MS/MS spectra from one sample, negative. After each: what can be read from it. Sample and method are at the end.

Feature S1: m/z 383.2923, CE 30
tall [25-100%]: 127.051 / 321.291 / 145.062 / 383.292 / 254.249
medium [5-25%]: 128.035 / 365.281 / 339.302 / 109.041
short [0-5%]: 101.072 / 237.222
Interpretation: Composition C21H39N2O4-; not identified further. Class: Carboxylic acids and derivatives. Confidence 1.00. RT 3.3 min.
Peak formulas, by exact mass: m/z 109.041 C5H5N2O- | m/z 127.051 C5H7N2O2- | m/z 128.035 C5H6NO3- | m/z 145.062 C5H9N2O3- | m/z 254.249 C16H32NO- | m/z 321.291 C20H37N2O- loss of CH2O3 | m/z 339.302 C20H39N2O2- loss of CO2 | m/z 365.281 C21H37N2O3- loss of H2O | m/z 383.292 C21H39N2O4- (precursor)

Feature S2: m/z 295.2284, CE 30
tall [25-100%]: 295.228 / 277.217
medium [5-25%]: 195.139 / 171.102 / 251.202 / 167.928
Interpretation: Composition C18H31O3-; not identified further. Class: Fatty Acyls. Confidence 1.00. RT 3.4 min.
Peak formulas, by exact mass: m/z 171.102 C9H15O3- | m/z 195.139 C12H19O2- | m/z 251.202 C16H27O2- loss of C2H4O | m/z 277.217 C18H29O2- loss of H2O | m/z 295.228 C18H31O3- (precursor)

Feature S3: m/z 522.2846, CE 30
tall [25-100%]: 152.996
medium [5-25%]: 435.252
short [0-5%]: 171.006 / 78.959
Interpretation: Composition C24H45NO9P-; not identified further. Class: Glycerophospholipids. Confidence 1.00. RT 3.3 min.
Peak formulas, by exact mass: m/z 78.959 O3P- | m/z 152.996 C3H6O5P- | m/z 171.006 C3H8O6P- | m/z 435.252 C21H40O7P- loss of C3H5NO2

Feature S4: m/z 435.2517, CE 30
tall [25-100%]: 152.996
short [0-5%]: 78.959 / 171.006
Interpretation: Composition C21H40O7P-; not identified further. Class: Glycerophospholipids. May be an in-source fragment. Confidence 1.00. RT 3.3 min.
Peak formulas, by exact mass: m/z 78.959 O3P- | m/z 152.996 C3H6O5P- | m/z 171.006 C3H8O6P-

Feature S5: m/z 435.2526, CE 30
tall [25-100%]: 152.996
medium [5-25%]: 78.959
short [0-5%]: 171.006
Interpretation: Composition C21H40O7P-; not identified further. Class: Glycerophospholipids. May be an in-source fragment. Confidence 1.00. RT 3.4 min.
Peak formulas, by exact mass: m/z 78.959 O3P- | m/z 152.996 C3H6O5P- | m/z 171.006 C3H8O6P-

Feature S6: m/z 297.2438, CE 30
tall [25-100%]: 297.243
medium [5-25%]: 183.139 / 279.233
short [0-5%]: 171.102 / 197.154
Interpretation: Composition C18H33O3-; not identified further. Class: Fatty Acyls. Confidence 1.00. RT 3.3 min.
Peak formulas, by exact mass: m/z 171.102 C9H15O3- | m/z 183.139 C11H19O2- | m/z 197.154 C12H21O2- | m/z 279.233 C18H31O2- loss of H2O | m/z 297.243 C18H33O3- (precursor)

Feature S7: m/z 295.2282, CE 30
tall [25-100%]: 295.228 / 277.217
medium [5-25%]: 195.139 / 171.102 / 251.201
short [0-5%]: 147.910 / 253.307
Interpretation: Composition C18H31O3-; not identified further. Class: Fatty Acyls. Confidence 1.00. RT 3.3 min.
Peak formulas, by exact mass: m/z 171.102 C9H15O3- | m/z 195.139 C12H19O2- | m/z 251.201 C16H27O2- loss of C2H4O | m/z 277.217 C18H29O2- loss of H2O | m/z 295.228 C18H31O3- (precursor)

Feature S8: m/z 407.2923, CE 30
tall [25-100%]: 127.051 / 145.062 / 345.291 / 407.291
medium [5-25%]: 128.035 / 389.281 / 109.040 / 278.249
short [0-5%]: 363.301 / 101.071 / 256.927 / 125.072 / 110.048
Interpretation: Likely formula C23H40N2O4 ([M-H]-, ion C23H39N2O4-). Class: Carboxylic acids and derivatives. Confidence 0.99. RT 3.3 min.
Peak formulas, by exact mass: m/z 109.040 C5H5N2O- | m/z 127.051 C5H7N2O2- | m/z 128.035 C5H6NO3- | m/z 145.062 C5H9N2O3- | m/z 278.249 C18H32NO- | m/z 345.291 C22H37N2O- loss of CH2O3 | m/z 389.281 C23H37N2O3- loss of H2O | m/z 407.291 C23H39N2O4- (precursor)

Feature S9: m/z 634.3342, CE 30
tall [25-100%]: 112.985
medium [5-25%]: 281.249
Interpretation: Composition C28H54NNaO11P-; not identified further. This ion alone may not settle the call. Confidence 0.98. RT 3.2 min.
Peak formulas, by exact mass: m/z 112.985 C2H2NaO4- | m/z 281.249 C18H33O2-

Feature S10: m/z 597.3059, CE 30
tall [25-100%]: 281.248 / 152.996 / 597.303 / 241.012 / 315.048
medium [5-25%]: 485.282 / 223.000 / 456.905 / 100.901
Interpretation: LPI 18:1, C27H51O12P, [M-H]-; lysophosphatidylinositol by its class-specific fragments. Double-bond position and branching are not determined. RT 3.4 min.
Peak formulas, by exact mass: m/z 152.996 C3H6O5P- | m/z 223.000 C6H8O7P- | m/z 241.012 C6H10O8P- | m/z 281.248 C18H33O2- | m/z 315.048 C9H16O10P- | m/z 597.303 C27H50O12P- (precursor)

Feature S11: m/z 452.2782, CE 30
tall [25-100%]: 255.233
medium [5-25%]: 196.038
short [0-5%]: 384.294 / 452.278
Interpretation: Lipid: LPE 16:0 (C21H44NO7P, [M-H]-). RT 3.2 min.
Peak formulas, by exact mass: m/z 196.038 C5H11NO5P- | m/z 255.233 C16H31O2- | m/z 452.278 C21H43NO7P- (precursor)

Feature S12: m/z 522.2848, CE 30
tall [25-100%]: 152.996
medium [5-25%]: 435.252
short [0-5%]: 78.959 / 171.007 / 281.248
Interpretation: Composition C24H45NO9P-; not identified further. Class: Glycerophospholipids. Confidence 1.00. RT 3.4 min.
Peak formulas, by exact mass: m/z 78.959 O3P- | m/z 152.996 C3H6O5P- | m/z 435.252 C21H40O7P- loss of C3H5NO2

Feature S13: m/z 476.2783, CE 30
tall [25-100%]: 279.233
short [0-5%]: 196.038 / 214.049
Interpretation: Likely formula C23H44NO7P ([M-H]-, ion C23H43NO7P-). Class: Glycerophospholipids. Confidence 1.00. RT 3.2 min.
Peak formulas, by exact mass: m/z 279.233 C18H31O2-

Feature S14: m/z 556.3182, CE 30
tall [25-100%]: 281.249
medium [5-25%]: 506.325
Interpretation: [M+Cl]- of LPC 18:1, C26H52NO7P. Confidence 0.94. RT 3.3 min.
Peak formulas, by exact mass: m/z 281.249 C18H33O2-

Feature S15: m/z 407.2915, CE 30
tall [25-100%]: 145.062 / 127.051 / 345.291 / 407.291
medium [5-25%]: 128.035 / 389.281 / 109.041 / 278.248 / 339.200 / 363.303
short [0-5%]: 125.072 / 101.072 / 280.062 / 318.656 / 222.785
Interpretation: Likely formula C23H40N2O4 ([M-H]-, ion C23H39N2O4-). Class: Carboxylic acids and derivatives. Confidence 0.99. RT 3.2 min.
Peak formulas, by exact mass: m/z 101.072 C4H9N2O- | m/z 109.041 C5H5N2O- | m/z 125.072 C6H9N2O- | m/z 127.051 C5H7N2O2- | m/z 128.035 C5H6NO3- | m/z 145.062 C5H9N2O3- | m/z 278.248 C18H32NO- | m/z 345.291 C22H37N2O- loss of CH2O3 | m/z 363.303 C22H39N2O2- loss of CO2 | m/z 389.281 C23H37N2O3- loss of H2O | m/z 407.291 C23H39N2O4- (precursor)

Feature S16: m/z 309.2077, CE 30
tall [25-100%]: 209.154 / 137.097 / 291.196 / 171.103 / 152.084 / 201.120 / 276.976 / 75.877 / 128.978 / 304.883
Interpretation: Composition C18H29O4-; not identified further. Confidence 1.00. RT 3.4 min.
Peak formulas, by exact mass: m/z 137.097 C9H13O- | m/z 152.084 C9H12O2-• | m/z 171.103 C9H15O3- | m/z 209.154 C13H21O2- | m/z 291.196 C18H27O3- loss of H2O

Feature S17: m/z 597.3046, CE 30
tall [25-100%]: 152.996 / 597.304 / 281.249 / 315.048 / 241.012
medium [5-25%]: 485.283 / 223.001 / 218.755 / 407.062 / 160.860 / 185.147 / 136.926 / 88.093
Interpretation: Level 3: LPI 18:1 | C27H51O12P | [M-H]-. The chain is known only by its carbons and double bonds. RT 3.3 min.
Peak formulas, by exact mass: m/z 152.996 C3H6O5P- | m/z 223.001 C6H8O7P- | m/z 241.012 C6H10O8P- | m/z 281.249 C18H33O2- | m/z 315.048 C9H16O10P- | m/z 597.304 C27H50O12P- (precursor)

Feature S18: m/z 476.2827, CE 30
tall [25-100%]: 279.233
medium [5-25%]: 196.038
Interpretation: Likely formula C23H44NO7P ([M-H]-, ion C23H43NO7P-). Class: Glycerophospholipids. Confidence 1.00. RT 3.3 min.
Peak formulas, by exact mass: m/z 196.038 C5H11NO5P- | m/z 279.233 C18H31O2-

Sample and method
Organism: Helicoverpa armigera
Instrument: Thermo Fusion Tribrid Orbitrap
Method: negative mode
Medium: artificial diet
Material: whole larvae
Treatment: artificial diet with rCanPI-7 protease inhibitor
Time: early response (0.5-6 h)
Sample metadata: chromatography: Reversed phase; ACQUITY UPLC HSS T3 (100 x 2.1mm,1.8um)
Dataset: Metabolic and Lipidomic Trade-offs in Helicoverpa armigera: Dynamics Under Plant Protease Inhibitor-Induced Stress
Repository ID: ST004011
